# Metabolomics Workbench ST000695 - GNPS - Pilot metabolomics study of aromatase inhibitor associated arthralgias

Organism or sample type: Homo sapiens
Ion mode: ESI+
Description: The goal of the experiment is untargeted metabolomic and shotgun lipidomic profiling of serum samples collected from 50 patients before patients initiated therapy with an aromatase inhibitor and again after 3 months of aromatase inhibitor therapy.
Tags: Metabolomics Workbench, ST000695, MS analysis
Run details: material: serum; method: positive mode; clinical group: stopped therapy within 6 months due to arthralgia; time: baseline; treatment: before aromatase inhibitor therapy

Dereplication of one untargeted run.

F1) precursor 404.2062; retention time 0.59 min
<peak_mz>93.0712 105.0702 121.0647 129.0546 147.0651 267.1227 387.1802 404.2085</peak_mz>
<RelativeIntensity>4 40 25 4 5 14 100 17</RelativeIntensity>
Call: Ion C22H30NO6+, likely [M+NH4]+ of C22H26O6; structure open.
Ranked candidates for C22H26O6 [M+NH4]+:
- Cc1ccc(C2OC3COC(c4ccc(C)cc4)OC3C(C(O)CO)O2)cc1, p=47%
- Cc1cccc(C2OC3COC(c4cccc(C)c4)OC3C(C(O)CO)O2)c1, p=6%
- Cc1ccccc1C1OC2COC(c3ccccc3C)OC2C(C(O)CO)O1, p=5%
- Cc1ccc(C2OCC(C3OC(c4ccc(C)cc4)OC3C(O)CO)O2)cc1, p=4%
- not listed, p=38%
Peaks:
- 404.2085: C22H30NO6+ (precursor)
- 387.1802: C22H27O6+ (loss of NH3)
- 267.1227: C14H19O5+
- 147.0651: C6H11O4+
- 129.0546: C6H9O3+
- 121.0647: C8H9O+
- 105.0702: C8H9+

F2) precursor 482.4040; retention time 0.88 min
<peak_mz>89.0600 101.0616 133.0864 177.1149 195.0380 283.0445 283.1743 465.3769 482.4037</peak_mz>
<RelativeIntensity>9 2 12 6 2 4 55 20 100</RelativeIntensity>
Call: Ion C25H56NO7+, likely [M+NH4]+ of C25H52O7; structure open.
Ranked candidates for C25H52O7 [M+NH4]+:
- CCCCCCCCCCCCCOCCOCCOCCOCCOCCOCCO, p=22%
- CCCCCCCCCCCC(C)OCCOCCOCCOCCOCCOCCO (in silico), p=10%
- not listed, p=68%
Peaks:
- 482.4037: C25H56NO7+ (precursor)
- 465.3769: C25H53O7+ (loss of NH3)
- 283.1743: C12H27O7+

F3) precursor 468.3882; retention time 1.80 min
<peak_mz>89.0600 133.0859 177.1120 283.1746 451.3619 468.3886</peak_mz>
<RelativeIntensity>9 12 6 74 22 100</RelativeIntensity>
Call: Ion C24H54NO7+, likely [M+NH4]+ of C24H50O7; structure open.
Ranked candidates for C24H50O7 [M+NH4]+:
- Hexaethylene glycol monododecyl ether, CCCCCCCCCCCCOCCOCCOCCOCCOCCOCCO, p=45%
- CCCCCCCCCCC(C)OCCOCCOCCOCCOCCOCCO (in silico), p=4%
- CCCCCCCC(CCCC)OCCOCCOCCOCCOCCOCCO, p=3%
- not listed, p=48%
Peaks:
- 468.3886: C24H54NO7+ (precursor)
- 451.3619: C24H51O7+ (loss of NH3)
- 283.1746: C12H27O7+

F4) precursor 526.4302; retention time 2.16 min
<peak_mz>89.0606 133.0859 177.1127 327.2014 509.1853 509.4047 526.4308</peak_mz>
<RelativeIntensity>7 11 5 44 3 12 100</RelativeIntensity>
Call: Ion C27H60NO8+, likely [M+NH4]+ of C27H56O8; structure open. Class: Organooxygen compounds.
Peaks:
- 526.4308: C27H60NO8+ (precursor)
- 509.4047: C27H57O8+ (loss of NH3)
- 327.2014: C14H31O8+

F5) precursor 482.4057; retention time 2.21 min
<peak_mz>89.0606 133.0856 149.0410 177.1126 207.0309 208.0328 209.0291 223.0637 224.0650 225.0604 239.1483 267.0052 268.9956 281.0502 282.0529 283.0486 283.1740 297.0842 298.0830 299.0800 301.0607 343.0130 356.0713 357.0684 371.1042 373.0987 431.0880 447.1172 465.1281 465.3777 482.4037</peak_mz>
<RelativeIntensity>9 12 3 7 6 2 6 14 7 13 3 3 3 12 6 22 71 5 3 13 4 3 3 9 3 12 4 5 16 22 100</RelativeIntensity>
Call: Ion C25H56NO7+, likely [M+NH4]+ of C25H52O7; structure open.
Ranked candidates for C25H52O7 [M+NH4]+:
- CCCCCCCCCCCCCOCCOCCOCCOCCOCCOCCO, p=28%
- CCCCCCCCCCCC(C)OCCOCCOCCOCCOCCOCCO (in silico), p=5%
- not listed, p=67%
Peaks:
- 482.4037: C25H56NO7+ (precursor)
- 465.3777: C25H53O7+ (loss of NH3)
- 283.1740: C12H27O7+

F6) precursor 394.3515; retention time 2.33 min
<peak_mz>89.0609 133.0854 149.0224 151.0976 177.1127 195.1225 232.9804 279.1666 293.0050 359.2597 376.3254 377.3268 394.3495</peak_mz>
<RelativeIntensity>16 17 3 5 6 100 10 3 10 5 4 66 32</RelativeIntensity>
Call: Ion C21H48NO5+, likely [M+NH4]+ of C21H44O5; structure open.
Ranked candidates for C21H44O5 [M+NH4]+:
- 2-[2-[2-(2-tridecoxyethoxy)ethoxy]ethoxy]ethanol, CCCCCCCCCCCCCOCCOCCOCCOCCO, p=26%
- 2-[2-[2-[2-(11-methyldodecoxy)ethoxy]ethoxy]ethoxy]ethanol, CC(C)CCCCCCCCCCOCCOCCOCCOCCO, p=3%
- not listed, p=71%
Peaks:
- 394.3495: C21H48NO5+ (precursor)
- 377.3268: C21H45O5+ (loss of NH3)
- 195.1225: C8H19O5+
- 151.0976: C6H15O4+

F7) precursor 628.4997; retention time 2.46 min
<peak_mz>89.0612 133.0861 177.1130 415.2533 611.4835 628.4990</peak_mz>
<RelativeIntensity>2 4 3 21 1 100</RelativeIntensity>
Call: Ion C32H70NO10+, likely [M+NH4]+ of C32H66O10; structure open.
Ranked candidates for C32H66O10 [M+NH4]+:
- CCCCCCCCCCCCCCOCCOCCOCCOCCOCCOCCOCCOCCOCCO, p=39%
- CCCCCCCCCCCCC(C)OCCOCCOCCOCCOCCOCCOCCOCCOCCO (in silico), p=4%
- not listed, p=57%
Peaks:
- 628.4990: C32H70NO10+ (precursor)
- 415.2533: C18H39O10+
- 177.1130: C8H17O4+
- 133.0861: C6H13O3+

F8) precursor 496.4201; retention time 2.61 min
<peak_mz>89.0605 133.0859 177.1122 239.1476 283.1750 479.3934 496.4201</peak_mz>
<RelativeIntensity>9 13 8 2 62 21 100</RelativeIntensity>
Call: Ion C26H58NO7+, likely [M+NH4]+ of C26H54O7; structure open.
Ranked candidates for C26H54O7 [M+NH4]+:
- 3,6,9,12,15,18-Hexaoxadotriacontan-1-ol, CCCCCCCCCCCCCCOCCOCCOCCOCCOCCOCCO, p=30%
- CCCCCCCCCCCCC(C)OCCOCCOCCOCCOCCOCCO (in silico), p=7%
- not listed, p=63%
Peaks:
- 496.4201: C26H58NO7+ (precursor)
- 479.3934: C26H55O7+ (loss of NH3)
- 283.1750: C12H27O7+

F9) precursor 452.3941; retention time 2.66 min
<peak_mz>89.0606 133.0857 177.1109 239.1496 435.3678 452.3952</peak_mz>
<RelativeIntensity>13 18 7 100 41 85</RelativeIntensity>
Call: Ion C24H54NO6+, likely [M+NH4]+ of C24H50O6; structure open.
Ranked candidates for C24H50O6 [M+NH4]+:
- CCCCCCCCCCCCCCOCCOCCOCCOCCOCCO, p=43%
- CCCCCCCCCCCCC(C)OCCOCCOCCOCCOCCO (in silico), p=5%
- not listed, p=52%
Peaks:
- 452.3952: C24H54NO6+ (precursor)
- 435.3678: C24H51O6+ (loss of NH3)
- 239.1496: C10H23O6+

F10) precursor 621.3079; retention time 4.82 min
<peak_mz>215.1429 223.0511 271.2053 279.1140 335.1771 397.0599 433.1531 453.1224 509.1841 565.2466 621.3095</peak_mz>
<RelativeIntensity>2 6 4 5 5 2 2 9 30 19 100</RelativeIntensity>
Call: Ion C33H51O7P2+, likely [M+H]+ of C33H50O7P2; structure open. Class: Benzene and substituted derivatives.
Ranked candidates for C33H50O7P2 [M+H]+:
- CC(C)(C)c1ccc(OP2OCC3(CO2)COP(=O)(Oc2ccc(C(C)(C)C)cc2C(C)(C)C)OC3)c(C(C)(C)C)c1, p=30%
- CC(C)(C)c1ccc(OP2(=O)OCC3(CO2)COP(=O)(c2ccc(C(C)(C)C)cc2C(C)(C)C)OC3)c(C(C)(C)C)c1 (in silico), p=4%
- not listed, p=66%
Peaks:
- 621.3095: C33H51O7P2+ (precursor)
- 565.2466: C29H43O7P2+ (loss of C4H8)
- 509.1841: C25H35O7P2+
- 453.1224: C21H27O7P2+
- 433.1531: C19H31O7P2+
- 397.0599: C17H19O7P2+
- 271.2053: C19H27O+
- 215.1429: C15H19O+

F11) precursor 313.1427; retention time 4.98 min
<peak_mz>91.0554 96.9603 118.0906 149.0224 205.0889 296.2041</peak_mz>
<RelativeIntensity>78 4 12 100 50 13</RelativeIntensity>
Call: No confident match or formula.

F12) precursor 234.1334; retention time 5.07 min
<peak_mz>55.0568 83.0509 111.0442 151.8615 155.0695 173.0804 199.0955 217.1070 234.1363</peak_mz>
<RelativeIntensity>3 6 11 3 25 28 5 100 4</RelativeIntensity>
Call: Ion formula C10H20NO5+; adduct and structure open.
Peaks:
- 234.1363: C10H20NO5+ (precursor)
- 217.1070: C10H17O5+ (loss of NH3)
- 199.0955: C10H15O4+ (loss of H2O + NH3)
- 173.0804: C8H13O4+ (loss of C2H7NO)
- 155.0695: C8H11O3+ (loss of C2H9NO2)
- 111.0442: C6H7O2+

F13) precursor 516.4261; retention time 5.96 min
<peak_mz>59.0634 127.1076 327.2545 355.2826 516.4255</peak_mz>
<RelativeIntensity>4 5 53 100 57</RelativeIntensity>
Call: Ion C29H58NO6+, likely [M+NH4]+ of C29H54O6; structure open. Class: Glycerolipids.
Peaks:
- 516.4255: C29H58NO6+ (precursor)
- 355.2826: C21H39O4+
- 327.2545: C19H35O4+

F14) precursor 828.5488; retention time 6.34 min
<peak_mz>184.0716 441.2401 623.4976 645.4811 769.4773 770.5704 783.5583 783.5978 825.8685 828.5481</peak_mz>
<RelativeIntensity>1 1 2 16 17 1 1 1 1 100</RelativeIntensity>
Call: Ion C46H80NNaO8P+, likely [M+Na]+ of C46H80NO8P; structure open.
Peaks:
- 828.5481: C46H80NNaO8P+ (precursor)
- 769.4773: C43H71NaO8P+ (loss of C3H9N)

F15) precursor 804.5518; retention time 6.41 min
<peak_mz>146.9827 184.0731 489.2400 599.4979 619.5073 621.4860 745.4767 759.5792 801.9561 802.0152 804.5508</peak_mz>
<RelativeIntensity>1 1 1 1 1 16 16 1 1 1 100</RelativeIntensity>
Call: Ion C44H80NNaO8P+, likely [M+Na]+ of C44H80NO8P; structure open. Class: Glycerophospholipids.
Peaks:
- 804.5508: C44H80NNaO8P+ (precursor)
- 745.4767: C41H71NaO8P+ (loss of C3H9N)
- 146.9827: C2H5NaO4P+

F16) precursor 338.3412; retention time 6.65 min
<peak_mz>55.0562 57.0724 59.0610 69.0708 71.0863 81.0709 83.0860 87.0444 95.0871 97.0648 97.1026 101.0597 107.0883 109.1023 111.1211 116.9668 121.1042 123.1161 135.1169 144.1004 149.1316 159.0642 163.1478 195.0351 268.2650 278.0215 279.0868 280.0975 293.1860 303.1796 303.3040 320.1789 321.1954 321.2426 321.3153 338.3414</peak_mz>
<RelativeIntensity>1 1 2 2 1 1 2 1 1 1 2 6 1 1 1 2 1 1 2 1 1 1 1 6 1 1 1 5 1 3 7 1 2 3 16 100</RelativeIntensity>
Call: Ion formula C22H44NO+; adduct and structure open.
Peaks:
- 338.3414: C22H44NO+ (precursor)
- 321.3153: C22H41O+ (loss of NH3)
- 303.3040: C22H39+ (loss of H2O + NH3)
- 268.2650: C17H34NO+ (loss of C5H10)
- 163.1478: C12H19+
- 149.1316: C11H17+
- 135.1169: C10H15+
- 123.1161: C9H15+
- 109.1023: C8H13+
- 97.0648: C6H9O+
- 83.0860: C6H11+
- 81.0709: C6H9+
- 71.0863: C5H11+
- 69.0708: C5H9+

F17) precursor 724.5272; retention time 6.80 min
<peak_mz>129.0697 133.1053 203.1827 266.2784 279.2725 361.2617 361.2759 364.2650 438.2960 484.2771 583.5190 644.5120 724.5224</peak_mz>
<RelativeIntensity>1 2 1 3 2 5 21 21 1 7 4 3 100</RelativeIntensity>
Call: [M+H]+ of C41H74NO7P. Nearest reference: PE O-36:5; the fit is partial.
Peaks:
- 724.5224: C41H75NO7P+ (precursor)
- 438.2960: C21H45NO6P+
- 364.2650: C25H34NO+
- 361.2759: C23H37O3+

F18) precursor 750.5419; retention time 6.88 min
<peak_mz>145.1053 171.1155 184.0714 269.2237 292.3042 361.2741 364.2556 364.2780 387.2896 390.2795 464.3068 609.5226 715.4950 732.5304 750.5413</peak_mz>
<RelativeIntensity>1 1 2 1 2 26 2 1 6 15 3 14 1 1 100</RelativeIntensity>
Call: Ion formula C43H77NO7P+; adduct and structure open.
Peaks:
- 750.5413: C43H77NO7P+ (precursor)
- 732.5304: C43H75NO6P+ (loss of H2O)
- 464.3068: C27H45O4P+•
- 387.2896: C25H39O3+
- 361.2741: C23H37O3+
